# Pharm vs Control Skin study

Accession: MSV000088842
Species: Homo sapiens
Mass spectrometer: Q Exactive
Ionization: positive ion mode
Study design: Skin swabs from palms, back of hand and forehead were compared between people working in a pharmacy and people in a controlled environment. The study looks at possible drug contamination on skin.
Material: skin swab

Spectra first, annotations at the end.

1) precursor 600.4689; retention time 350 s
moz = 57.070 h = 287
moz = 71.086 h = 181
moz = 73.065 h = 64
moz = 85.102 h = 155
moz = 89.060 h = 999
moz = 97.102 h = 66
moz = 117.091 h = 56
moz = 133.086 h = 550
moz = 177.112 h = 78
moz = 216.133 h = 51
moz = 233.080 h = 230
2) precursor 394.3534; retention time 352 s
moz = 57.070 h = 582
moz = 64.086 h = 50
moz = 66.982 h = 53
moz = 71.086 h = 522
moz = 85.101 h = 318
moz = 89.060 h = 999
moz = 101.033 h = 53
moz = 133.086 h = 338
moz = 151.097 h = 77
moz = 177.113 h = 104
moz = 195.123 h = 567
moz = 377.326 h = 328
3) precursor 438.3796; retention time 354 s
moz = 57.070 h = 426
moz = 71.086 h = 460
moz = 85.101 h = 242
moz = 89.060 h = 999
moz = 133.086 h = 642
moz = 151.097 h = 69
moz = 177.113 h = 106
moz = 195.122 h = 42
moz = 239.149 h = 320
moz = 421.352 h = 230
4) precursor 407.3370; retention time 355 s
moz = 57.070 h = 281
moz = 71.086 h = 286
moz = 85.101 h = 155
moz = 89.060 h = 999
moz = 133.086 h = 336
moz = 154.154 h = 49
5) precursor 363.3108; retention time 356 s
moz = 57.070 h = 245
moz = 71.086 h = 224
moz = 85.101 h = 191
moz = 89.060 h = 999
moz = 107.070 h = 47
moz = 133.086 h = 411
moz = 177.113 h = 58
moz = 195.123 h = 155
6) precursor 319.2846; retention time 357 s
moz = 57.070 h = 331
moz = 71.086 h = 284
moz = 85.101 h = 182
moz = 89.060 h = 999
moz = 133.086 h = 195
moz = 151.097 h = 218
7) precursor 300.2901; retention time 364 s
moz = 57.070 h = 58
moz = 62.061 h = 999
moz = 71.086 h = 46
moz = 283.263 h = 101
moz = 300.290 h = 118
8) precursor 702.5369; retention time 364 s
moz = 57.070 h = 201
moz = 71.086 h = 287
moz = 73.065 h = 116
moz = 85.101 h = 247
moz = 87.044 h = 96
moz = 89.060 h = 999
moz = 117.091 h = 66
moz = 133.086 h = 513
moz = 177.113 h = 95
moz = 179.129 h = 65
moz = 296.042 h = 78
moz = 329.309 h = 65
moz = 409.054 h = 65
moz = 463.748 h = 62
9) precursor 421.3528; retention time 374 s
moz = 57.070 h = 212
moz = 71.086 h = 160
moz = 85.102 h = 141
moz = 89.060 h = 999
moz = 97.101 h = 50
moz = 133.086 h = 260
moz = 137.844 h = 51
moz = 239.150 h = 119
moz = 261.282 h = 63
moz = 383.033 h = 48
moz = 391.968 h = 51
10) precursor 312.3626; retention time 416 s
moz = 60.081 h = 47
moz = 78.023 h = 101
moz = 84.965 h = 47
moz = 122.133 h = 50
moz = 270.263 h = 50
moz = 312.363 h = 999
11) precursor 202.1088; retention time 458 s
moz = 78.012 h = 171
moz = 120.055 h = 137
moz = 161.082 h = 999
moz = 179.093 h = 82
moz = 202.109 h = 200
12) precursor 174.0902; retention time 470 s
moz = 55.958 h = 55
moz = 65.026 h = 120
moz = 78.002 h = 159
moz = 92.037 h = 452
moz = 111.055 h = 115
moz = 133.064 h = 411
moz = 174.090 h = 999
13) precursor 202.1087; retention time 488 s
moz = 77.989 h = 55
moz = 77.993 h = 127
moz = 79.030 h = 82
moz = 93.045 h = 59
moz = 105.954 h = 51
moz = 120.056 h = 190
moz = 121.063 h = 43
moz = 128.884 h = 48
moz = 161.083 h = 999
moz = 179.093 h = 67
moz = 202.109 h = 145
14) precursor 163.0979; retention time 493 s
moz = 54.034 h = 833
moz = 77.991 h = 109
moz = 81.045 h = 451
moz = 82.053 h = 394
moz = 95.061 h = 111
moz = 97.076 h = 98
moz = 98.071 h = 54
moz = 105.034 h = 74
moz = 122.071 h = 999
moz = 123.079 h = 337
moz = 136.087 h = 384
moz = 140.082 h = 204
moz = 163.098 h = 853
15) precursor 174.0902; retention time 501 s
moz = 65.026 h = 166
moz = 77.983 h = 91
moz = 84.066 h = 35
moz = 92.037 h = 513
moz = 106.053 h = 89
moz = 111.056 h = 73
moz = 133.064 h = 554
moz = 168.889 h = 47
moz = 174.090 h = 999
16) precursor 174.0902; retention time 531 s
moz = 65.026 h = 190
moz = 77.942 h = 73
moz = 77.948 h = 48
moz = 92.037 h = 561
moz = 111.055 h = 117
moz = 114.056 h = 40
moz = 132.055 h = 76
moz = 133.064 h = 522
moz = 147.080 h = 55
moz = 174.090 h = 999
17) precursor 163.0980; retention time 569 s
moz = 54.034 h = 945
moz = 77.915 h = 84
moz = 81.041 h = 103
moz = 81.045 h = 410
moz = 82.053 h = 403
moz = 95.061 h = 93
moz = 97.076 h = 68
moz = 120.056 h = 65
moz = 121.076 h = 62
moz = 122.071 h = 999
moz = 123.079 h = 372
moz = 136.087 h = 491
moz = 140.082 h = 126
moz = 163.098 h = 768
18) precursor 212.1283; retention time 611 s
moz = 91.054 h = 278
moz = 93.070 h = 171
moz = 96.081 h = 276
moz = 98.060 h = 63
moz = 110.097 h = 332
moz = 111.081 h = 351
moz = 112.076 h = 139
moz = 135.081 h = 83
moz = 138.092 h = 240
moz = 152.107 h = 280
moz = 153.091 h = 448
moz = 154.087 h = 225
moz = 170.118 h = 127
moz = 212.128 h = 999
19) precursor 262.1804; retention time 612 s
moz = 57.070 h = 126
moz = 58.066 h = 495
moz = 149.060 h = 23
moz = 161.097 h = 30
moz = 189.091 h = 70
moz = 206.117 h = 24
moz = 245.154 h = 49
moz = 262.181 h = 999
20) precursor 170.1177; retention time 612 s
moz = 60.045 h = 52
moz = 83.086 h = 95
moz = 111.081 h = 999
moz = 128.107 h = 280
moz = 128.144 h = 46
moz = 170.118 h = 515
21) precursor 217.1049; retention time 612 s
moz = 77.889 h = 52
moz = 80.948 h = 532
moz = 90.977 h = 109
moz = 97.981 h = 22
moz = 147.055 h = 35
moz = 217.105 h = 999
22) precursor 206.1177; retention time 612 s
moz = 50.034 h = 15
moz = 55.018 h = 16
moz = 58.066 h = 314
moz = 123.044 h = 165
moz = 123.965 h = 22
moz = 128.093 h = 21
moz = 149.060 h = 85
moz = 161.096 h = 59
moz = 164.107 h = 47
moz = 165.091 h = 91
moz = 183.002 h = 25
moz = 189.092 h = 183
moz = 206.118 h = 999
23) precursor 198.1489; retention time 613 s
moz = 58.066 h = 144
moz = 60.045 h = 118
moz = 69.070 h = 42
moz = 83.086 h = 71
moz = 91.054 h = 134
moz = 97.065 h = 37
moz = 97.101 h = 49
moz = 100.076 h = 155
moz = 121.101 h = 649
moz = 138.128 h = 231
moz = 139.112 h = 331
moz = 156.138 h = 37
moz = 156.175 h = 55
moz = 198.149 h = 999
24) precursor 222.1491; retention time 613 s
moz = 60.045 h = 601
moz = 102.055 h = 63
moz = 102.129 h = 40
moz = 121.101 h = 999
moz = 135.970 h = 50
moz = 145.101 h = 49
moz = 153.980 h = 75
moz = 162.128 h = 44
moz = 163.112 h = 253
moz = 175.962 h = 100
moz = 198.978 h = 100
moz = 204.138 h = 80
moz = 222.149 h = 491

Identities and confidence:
1 (600.4689): Neutral formula C30H62O10 ([M+NH4]+); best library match Polidocanol, SMILES CCCCCCCCCCCCOCCOCCOCCOCCOCCOCCOCCOCCOCCO. Chain, branch and double-bond positions are not determined.
Peak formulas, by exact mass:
57.070: C4H9+
71.086: C5H11+
73.065: C4H9O+
85.102: C6H13+
89.060: C4H9O2+
117.091: C6H13O2+
133.086: C6H13O3+
177.112: C8H17O4+
2 (394.3534): Ion C21H48NO5+, likely [M+NH4]+ of C21H44O5; structure open. Class: Organooxygen compounds.
Candidates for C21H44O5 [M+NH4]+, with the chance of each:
2-[2-[2-(2-tridecoxyethoxy)ethoxy]ethoxy]ethanol, CCCCCCCCCCCCCOCCOCCOCCOCCO (30%)
2-[2-[2-[2-(11-methyldodecoxy)ethoxy]ethoxy]ethoxy]ethanol, CC(C)CCCCCCCCCCOCCOCCOCCOCCO (5%)
not listed (65%)
Peak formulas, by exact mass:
57.070: C4H9+
71.086: C5H11+
85.101: C6H13+
151.097: C6H15O4+
195.123: C8H19O5+
377.326: C21H45O5+
3 (438.3796): Ion C23H52NO6+, likely [M+NH4]+ of C23H48O6; structure open. Class: Organooxygen compounds. Estimated probability 0.99.
Candidates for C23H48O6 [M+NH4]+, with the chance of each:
2-[2-[2-[2-(2-tridecoxyethoxy)ethoxy]ethoxy]ethoxy]ethanol, CCCCCCCCCCCCCOCCOCCOCCOCCOCCO (30%)
not listed (70%)
Peak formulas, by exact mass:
57.070: C4H9+
71.086: C5H11+
85.101: C6H13+
151.097: C6H15O4+
195.122: C8H19O5+
239.149: C10H23O6+
421.352: C23H49O6+
4 (407.3370): Tentative: Laureth-5 (C22H46O6, [M+H]+), CCCCCCCCCCCCOCCOCCOCCOCCOCCO, or a close isomer. Chain, branch and double-bond positions are not determined.
Peak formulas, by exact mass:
57.070: C4H9+
71.086: C5H11+
85.101: C6H13+
5 (363.3108): [M+H]+, C20H42O5, CCCCCCCCCCCCOCCOCCOCCOCCO, 3,6,9,12-Tetraoxatetracosan-1-ol [level 2] The spectrum does not place double bonds or branches.
Peak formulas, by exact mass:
57.070: C4H9+
71.086: C5H11+
85.101: C6H13+
107.070: C4H11O3+
195.123: C8H19O5+
6 (319.2846): [M+H]+ of Triethylene Glycol Monododecyl Ether (C18H38O4); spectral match. CCCCCCCCCCCCOCCOCCOCCO The spectrum does not place double bonds or branches.
Peak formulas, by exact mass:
57.070: C4H9+
71.086: C5H11+
85.101: C6H13+
151.097: C6H15O4+
7 (300.2901): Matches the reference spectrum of Palmitoylethanolamide. Formula C18H37NO2, ion [M+H]+, structure CCCCCCCCCCCCCCCC(=O)NCCO. The spectrum does not place double bonds or branches.
Peak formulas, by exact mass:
57.070: C4H9+
62.061: C2H8NO+
71.086: C5H11+
283.263: C18H35O2+
300.290: C18H38NO2+ (precursor)
8 (702.5369): Ion C35H76NO12+, likely [M+NH4]+ of C35H72O12; structure open. Class: Organooxygen compounds. Estimated probability 0.93.
Candidates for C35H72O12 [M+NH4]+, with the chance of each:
CCCCCCCCCCCCCOCCOCCOCCOCCOCCOCCOCCOCCOCCOCCOCCO (30%)
CC(C)CCCCCCCCCCOCCOCCOCCOCCOCCOCCOCCOCCOCCOCCOCCO (8%)
not listed (62%)
Peak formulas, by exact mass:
57.070: C4H9+
71.086: C5H11+
73.065: C4H9O+
85.101: C6H13+
87.044: C4H7O2+
89.060: C4H9O2+
117.091: C6H13O2+
133.086: C6H13O3+
177.113: C8H17O4+
9 (421.3528): Ion C23H49O6+, likely [M+H]+ of C23H48O6; structure open. Estimated probability 0.96.
Candidates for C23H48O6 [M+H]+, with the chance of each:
2-[2-[2-[2-(2-tridecoxyethoxy)ethoxy]ethoxy]ethoxy]ethanol, CCCCCCCCCCCCCOCCOCCOCCOCCOCCO (48%)
not listed (52%)
Peak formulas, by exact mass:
57.070: C4H9+
71.086: C5H11+
85.102: C6H13+
97.101: C7H13+
10 (312.3626): No annotation.
11 (202.1088): Composition C10H12N5+; not identified further. Estimated probability 1.00.
Peak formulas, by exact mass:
120.055: C6H6N3+
161.082: C8H9N4+
202.109: C10H12N5+ (precursor)
12 (174.0902): Unknown.
13 (202.1087): Composition C10H12N5+; not identified further. Estimated probability 1.00.
Peak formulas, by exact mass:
79.030: C4H3N2+
93.045: C5H5N2+
120.056: C6H6N3+
161.083: C8H9N4+
202.109: C10H12N5+ (precursor)
14 (163.0979): Composition C8H11N4+; not identified further. Estimated probability 1.00.
Peak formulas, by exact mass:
54.034: C3H4N+
81.045: C4H5N2+
95.061: C5H7N2+
97.076: C5H9N2+
98.071: C4H8N3+
122.071: C6H8N3+
123.079: C6H9N3+•
136.087: C7H10N3+
163.098: C8H11N4+ (precursor)
15 (174.0902): Unknown.
16 (174.0902): No annotation.
17 (163.0980): Composition C8H11N4+; not identified further. Estimated probability 1.00.
Peak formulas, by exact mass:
54.034: C3H4N+
81.045: C4H5N2+
95.061: C5H7N2+
97.076: C5H9N2+
120.056: C6H6N3+
121.076: C7H9N2+
122.071: C6H8N3+
123.079: C6H9N3+•
136.087: C7H10N3+
163.098: C8H11N4+ (precursor)
18 (212.1283): Composition C11H18NO3+; not identified further.
Peak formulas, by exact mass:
91.054: C7H7+
93.070: C7H9+
96.081: C6H10N+
98.060: C5H8NO+
110.097: C7H12N+
111.081: C7H11O+
112.076: C6H10NO+
135.081: C9H11O+
138.092: C8H12NO+
152.107: C9H14NO+
153.091: C9H13O2+
154.087: C8H12NO2+
170.118: C9H16NO2+
212.128: C11H18NO3+ (precursor)
19 (262.1804): Composition C16H24NO2+; not identified further. Estimated probability 1.00.
Peak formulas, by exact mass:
57.070: C4H9+
58.066: C3H8N+
149.060: C9H9O2+
161.097: C11H13O+
189.091: C12H13O2+
206.117: C12H16NO2+
245.154: C16H21O2+
262.181: C16H24NO2+ (precursor)
20 (170.1177): Composition C9H16NO2+; not identified further.
Peak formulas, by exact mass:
60.045: C2H6NO+
83.086: C6H11+
111.081: C7H11O+
128.107: C7H14NO+
170.118: C9H16NO2+ (precursor)
21 (217.1049): Unassigned.
22 (206.1177): Composition C12H16NO2+; not identified further.
Peak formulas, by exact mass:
55.018: C3H3O+
58.066: C3H8N+
123.044: C7H7O2+
149.060: C9H9O2+
161.096: C11H13O+
164.107: C10H14NO+
165.091: C10H13O2+
189.092: C12H13O2+
206.118: C12H16NO2+ (precursor)
23 (198.1489): Composition C11H20NO2+; not identified further.
Candidates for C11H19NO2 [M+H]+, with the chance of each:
1-acetyl-2,2,6,6-tetramethylpiperidin-4-one, CC(=O)N1C(C)(C)CC(=O)CC1(C)C (16%)
N-[2-(4-oxocyclohexyl)propan-2-yl]acetamide, CC(=O)NC(C)(C)C1CCC(=O)CC1 (4%)
not listed (80%)
Peak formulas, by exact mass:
58.066: C3H8N+
60.045: C2H6NO+
69.070: C5H9+
83.086: C6H11+
91.054: C7H7+
97.065: C6H9O+
97.101: C7H13+
100.076: C5H10NO+
121.101: C9H13+
138.128: C9H16N+
139.112: C9H15O+
156.138: C9H18NO+
198.149: C11H20NO2+ (precursor)
24 (222.1491): Composition C13H20NO2+; not identified further. Estimated probability 0.99.
Peak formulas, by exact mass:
60.045: C2H6NO+
102.055: C4H8NO2+
121.101: C9H13+
145.101: C11H13+
162.128: C11H16N+
163.112: C11H15O+
204.138: C13H18NO+
222.149: C13H20NO2+ (precursor)
